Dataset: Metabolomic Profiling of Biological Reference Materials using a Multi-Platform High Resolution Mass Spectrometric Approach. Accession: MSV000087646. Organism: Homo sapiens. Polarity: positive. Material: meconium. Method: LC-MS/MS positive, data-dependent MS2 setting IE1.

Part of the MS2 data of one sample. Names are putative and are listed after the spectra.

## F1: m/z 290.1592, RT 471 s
strong (>30%): 290.1595 [C13H24NO6+ (precursor)] 231.0859 [C10H15O6+ (C3H9N lost)]
medium (5-30%): 85.0283 [C4H5O2+] 129.0545 [C6H9O3+ (C7H15NO3 lost)] 199.0900 244.0867 60.0810 [C3H10N+] 213.0757 [C10H13O5+ (C3H11NO lost)]
weak (<5%): 118.0861 [C5H12NO2+ (C8H12O4 lost)] 101.0596 [C5H9O2+ (C8H15NO4 lost)] 173.0920 103.0388 [C4H7O3+ (C9H17NO3 lost)] 144.1015 [C7H14NO2+ (C6H10O4 lost)] 72.0807 [C4H10N+] 244.0636 181.0788 111.0437 174.0580 93.0701 147.0652 107.0849 94.0320
## F2: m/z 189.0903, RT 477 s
strong (>30%): 189.0909 [C12H13O2+ (precursor)] 161.0961 [C11H13O+ (CO lost)]
medium (5-30%): 147.0806 [C10H11O+ (C2H2O lost)] 171.0804 [C12H11O+ (H2O lost)] 107.0491 [C7H7O+ (C5H6O lost)] 143.0858 [C11H11+ (CH2O2 lost)] 95.0491 [C6H7O+ (C6H6O lost)] 129.0702 [C10H9+ (C2H4O2 lost)] 145.0649 [C10H9O+ (C2H4O lost)] 119.0853 [C9H11+ (C3H2O2 lost)] 67.0543 [C5H7+ (C7H6O2 lost)] 91.0542 [C7H7+ (C5H6O2 lost)] 105.0698 [C8H9+ (C4H4O2 lost)]
weak (<5%): 152.9976 133.1011 [C10H13+ (C2O2 lost)] 125.0019 85.0281 [C4H5O2+ (C8H8 lost)] 128.0619 [C10H8+•] 86.0965 55.0180 [C3H3O+ (C9H10O lost)] 133.0643 [C9H9O+ (C3H4O lost)] 106.9917
## F3: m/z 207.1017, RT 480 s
strong (>30%): 207.1009 [C12H15O3+ (precursor)] 161.0960 [C11H13O+ (CH2O2 lost)] 189.0906 [C12H13O2+ (H2O lost)] 147.0803 [C10H11O+ (C2H4O2 lost)]
medium (5-30%): 143.0858 [C11H11+ (CH2O2 + H2O lost)] 119.0852 [C9H11+ (C3H4O3 lost)] 165.0905 [C10H13O2+ (C2H2O lost)] 171.0800 [C12H11O+ (2 H2O lost)] 107.0489 [C7H7O+ (C5H8O2 lost)] 91.0540 [C7H7+ (C5H8O3 lost)] 133.1006 [C10H13+ (C2H2O3 lost)] 95.0489 [C6H7O+ (C6H8O2 lost)] 179.1064 [C11H15O2+ (CO lost)] 105.0698 [C8H9+ (C4H6O3 lost)] 129.0697 [C10H9+ (C2H6O3 lost)] 83.0490 [C5H7O+ (C7H8O2 lost)] 85.0281 [C4H5O2+ (C8H10O lost)] 67.0542 [C5H7+ (C7H8O3 lost)] 111.0435 [C6H7O2+ (C6H8O lost)] 123.0437 [C7H7O2+ (C5H8O lost)]
weak (<5%): 133.0644 [C9H9O+ (C3H6O2 lost)] 147.1165
## F4: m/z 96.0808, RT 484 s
strong (>30%): 55.0547 [C4H7+ (C2H3N lost)] 68.0497 [C4H6N+ (C2H4 lost)] 96.0807 [C6H10N+ (precursor)]
medium (5-30%): 68.0574 88.9517 56.0390
## F5: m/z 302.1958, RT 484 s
strong (>30%): 302.1958 [C15H28NO5+ (precursor)] 85.0284 [C4H5O2+]
medium (5-30%): 243.0863 60.0810 [C3H10N+] 123.0803 [C8H11O+ (C7H17NO4 lost)] 197.0808 141.0909 [C8H13O2+ (C7H15NO3 lost)] 95.0855 [C7H11+] 141.0546 [C7H9O3+ (C8H19NO2 lost)] 103.0389 [C4H7O3+ (C11H21NO2 lost)] 113.0596 [C6H9O2+ (C9H19NO3 lost)] 225.1116 [C12H17O4+ (C3H11NO lost)] 225.0761 81.0699 [C6H9+]
weak (<5%): 123.0439 [C7H7O2+ (C8H21NO3 lost)] 144.1018 [C7H14NO2+ (C8H14O3 lost)] 159.0650 [C7H11O4+ (C8H17NO lost)] 163.0755 57.0337 71.0492 95.0489 130.0500
## F6: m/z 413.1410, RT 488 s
strong (>30%): 281.0990 [C10H13N6O4+ (C5H8O4 lost)] 136.0618 [C5H6N5+] 162.0410 [C6H4N5O+]
medium (5-30%): 120.0655 [C4H10NO3+] 268.1038 [C10H14N5O4+ (C5H7NO4 lost)]
## F7: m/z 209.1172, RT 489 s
strong (>30%): 209.1166 [C12H17O3+ (precursor)] 149.0959 [C10H13O+ (C2H4O2 lost)] 191.1064 [C12H15O2+ (H2O lost)] 163.1117 [C11H15O+ (CH2O2 lost)] 109.0648 [C7H9O+ (C5H8O2 lost)] 145.1014 [C11H13+ (CH2O2 + H2O lost)]
medium (5-30%): 95.0491 [C6H7O+ (C6H10O2 lost)] 181.0984 131.0856 [C10H11+ (C2H6O3 lost)] 70.0651 105.0699 [C8H9+ (C4H8O3 lost)] 121.1013 [C9H13+ (C3H4O3 lost)] 93.0700 [C7H9+ (C5H8O3 lost)] 163.0750 [C10H11O2+ (C2H6O lost)] 173.0964 [C12H13O+ (2 H2O lost)] 135.0802 [C9H11O+ (C3H6O2 lost)] 113.0597 [C6H9O2+ (C6H8O lost)] 121.0646 [C8H9O+ (C4H8O2 lost)] 126.0551 71.0492 [C4H7O+ (C8H10O2 lost)] 149.0597 [C9H9O2+ (C3H8O lost)] 194.1084
## F8: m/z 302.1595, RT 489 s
strong (>30%): 302.1596 [C14H24NO6+ (precursor)] 85.0284 [C4H5O2+] 197.0808 [C10H13O4+ (C4H11NO2 lost)]
medium (5-30%): 243.0864 [C11H15O6+ (C3H9N lost)] 60.0810 [C3H10N+] 141.0547 [C7H9O3+ (C7H15NO3 lost)] 163.0755 [C10H11O2+ (C4H13NO4 lost)] 123.0805 [C8H11O+ (C6H13NO5 lost)] 113.0596 [C6H9O2+ (C8H15NO4 lost)] 225.1114 [C12H17O4+ (C2H7NO2 lost)] 95.0856 [C7H11+] 225.0765 [C11H13O5+ (C3H11NO lost)] 141.0909 [C8H13O2+ (C6H11NO4 lost)]
weak (<5%): 167.0160 144.1020 [C7H14NO2+ (C7H10O4 lost)] 123.0440 [C7H7O2+ (C7H17NO4 lost)] 213.0218 103.0390 [C4H7O3+ (C10H17NO3 lost)] 159.0652 [C7H11O4+ (C7H13NO2 lost)] 181.0861 [C10H13O3+ (C4H11NO3 lost)] 122.0270 81.0700
## F9: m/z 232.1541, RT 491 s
strong (>30%): 85.0284 [C4H5O2+ (C7H17NO2 lost)] 232.1541 [C11H22NO4+ (precursor)] 173.0810 [C8H13O4+ (C3H9N lost)]
medium (5-30%): 60.0811 [C3H10N+ (C8H12O4 lost)]
weak (<5%): 174.1277 144.1022 [C7H14NO2+ (C4H8O2 lost)] 86.0965 72.0807 100.0754 87.0993 71.0492 [C4H7O+ (C7H15NO3 lost)] 195.0028
## F10: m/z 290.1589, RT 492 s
strong (>30%): 290.1605 [C13H24NO6+ (precursor)] 85.0284 [C4H5O2+]
medium (5-30%): 129.0546 [C6H9O3+ (C7H15NO3 lost)] 231.0862 [C10H15O6+ (C3H9N lost)] 60.0810 [C3H10N+]
weak (<5%): 199.0609 213.0759 [C10H13O5+ (C3H11NO lost)] 144.1020 [C7H14NO2+ (C6H10O4 lost)] 122.0270 168.0658 103.0392 [C4H7O3+ (C9H17NO3 lost)] 165.0915 [C10H13O2+ (C3H11NO4 lost)] 230.0847 101.0601 [C5H9O2+ (C8H15NO4 lost)] 213.1132 147.0653 [C6H11O4+ (C7H13NO2 lost)] 102.0551 [C4H8NO2+ (C9H16O4 lost)] 272.1146 131.0825 255.1128 81.0706 [C6H9+] 111.0801 [C7H11O+ (C6H13NO5 lost)]
## F11: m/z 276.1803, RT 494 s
strong (>30%): 276.1804 [C13H26NO5+ (precursor)] 85.0284 [C4H5O2+ (C9H21NO3 lost)]
medium (5-30%): 73.0648 [C4H9O+] 145.0496 [C6H9O4+ (C7H17NO lost)] 217.1072 [C10H17O5+ (C3H9N lost)] 60.0810 [C3H10N+]
weak (<5%): 115.0752 [C6H11O2+ (C7H15NO3 lost)] 103.0390 [C4H7O3+ (C9H19NO2 lost)] 199.0971 [C10H15O4+ (C3H11NO lost)] 126.0214 84.0807 [C5H10N+ (C8H16O5 lost)] 185.0808 69.0699 [C5H9+] 97.0648 [C6H9O+ (C7H17NO4 lost)] 144.1020 [C7H14NO2+ (C6H12O3 lost)] 123.0808 115.0392 147.1122 248.0959 212.1280 122.0272 218.1079
## F12: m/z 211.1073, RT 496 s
strong (>30%): 141.1022 [C7H13N2O+ (C3H2O2 lost)] 72.0808 [C4H10N+ (C6H5NO3 lost)] 183.1128 [C9H15N2O2+ (CO lost)] 84.0444 [C4H6NO+ (C6H9NO2 lost)] 211.1083 [C10H15N2O3+ (precursor)]
medium (5-30%): 169.0971 [C8H13N2O2+ (C2H2O lost)] 155.1180 [C8H15N2O+ (C2O2 lost)] 113.1072 [C6H13N2+ (C4H2O3 lost)] 85.0396 [C3H5N2O+ (C7H10O2 lost)] 138.0914 [C8H12NO+ (C2H3NO2 lost)] 193.1224
weak (<5%): 96.0809 69.0698 55.0546 175.1119 133.1013 165.1278 97.0648 147.1167 109.0648 151.0756 119.0857

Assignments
F1 (290.1592): Fragments are those of a acylcarnitine. Mass fits CAR 6:1;O2, C13H23NO6, as [M+H]+.
F2 (189.0903): The ion is C12H13O2+. May be an in-source fragment of F3.
F3 (207.1017): The ion is C12H15O3+. Confidence 1.00.
F4 (96.0808): The ion is C6H10N+. Confidence 0.99.
F5 (302.1958): acylcarnitine; CAR 8:1;O; C15H27NO5; [M+H]+. The places of the oxygens and of any double bond are not determined.
F6 (413.1410): Tentative: N6-Threonylcarbamoyladenosine (C15H20N6O8, [M+H]+), CC(O)C(NC(=O)Nc1ncnc2c1ncn2C1OC(CO)C(O)C1O)C(=O)O, or a close isomer.
F7 (209.1172): The ion is best explained as C12H17O3+.
F8 (302.1595): Fragments are those of a acylcarnitine. Mass fits CAR 7:2;O2, C14H23NO6, as [M+H]+.
F9 (232.1541): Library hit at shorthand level: CAR 4:0 | C11H22NO4 | [M]+.
F10 (290.1589): Level 3: CAR 6:1;O2 | C13H23NO6 | [M+H]+.
F11 (276.1803): [M+H]+ of CAR 6:0;O, C13H25NO5 (rule-based lipid annotation).
F12 (211.1073): The ion is C10H15N2O3+. Confidence 0.95.
